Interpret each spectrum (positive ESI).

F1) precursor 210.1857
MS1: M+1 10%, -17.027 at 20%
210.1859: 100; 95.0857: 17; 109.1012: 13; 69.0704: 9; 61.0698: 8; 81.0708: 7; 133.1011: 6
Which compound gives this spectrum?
The ion is C13H24NO+. It comes off at 5.2 min. Energy setting: 30.
Peak formulas, by exact mass: m/z 69.0704 C5H9+ | m/z 81.0708 C6H9+ | m/z 95.0857 C7H11+ | m/z 109.1012 C8H13+ | m/z 133.1011 C10H13+ (loss of C3H11NO) | m/z 210.1859 precursor

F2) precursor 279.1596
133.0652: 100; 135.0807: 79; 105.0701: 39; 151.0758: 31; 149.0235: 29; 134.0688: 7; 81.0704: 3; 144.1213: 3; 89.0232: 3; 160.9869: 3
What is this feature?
C16H23O4+; most likely C16H22O4 as [M+H]+. No structure assigned. It comes off at 5.3 min. Energy setting: 30.
Peak formulas, by exact mass: m/z 105.0701 C8H9+ | m/z 133.0652 C9H9O+ | m/z 135.0807 C9H11O+ | m/z 149.0235 C8H5O3+ | m/z 151.0758 C9H11O2+

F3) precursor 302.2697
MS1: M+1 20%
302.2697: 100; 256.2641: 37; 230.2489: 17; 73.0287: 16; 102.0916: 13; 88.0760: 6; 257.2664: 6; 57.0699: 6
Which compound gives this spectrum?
C17H36NO3+; most likely C17H35NO3 as [M+H]+. No structure assigned. It comes off at 5.3 min. Energy setting: 30.
Peak formulas, by exact mass: m/z 57.0699 C4H9+ | m/z 73.0287 C3H5O2+ | m/z 88.0760 C4H10NO+ | m/z 102.0916 C5H12NO+ | m/z 230.2489 C14H32NO+ (loss of C3H4O2) | m/z 256.2641 C16H34NO+ (loss of CH2O2) | m/z 302.2697 precursor

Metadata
Mass spectrometer: Thermo Orbitrap Exploris 120
Study design: Psychrophilic and thermophilic bacterial isolates from raw cow milk were re-inoculated into sterilized milk to profile their metabolites. The study asks how the two groups differ in metabolic signatures relevant to milk spoilage and safety. Each isolate has one run per ion mode.
Group: psychrophile
Treatment: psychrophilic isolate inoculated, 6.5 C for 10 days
Strain: isolate A40
Material: sterilized milk culture
Method: positive ion mode
Study: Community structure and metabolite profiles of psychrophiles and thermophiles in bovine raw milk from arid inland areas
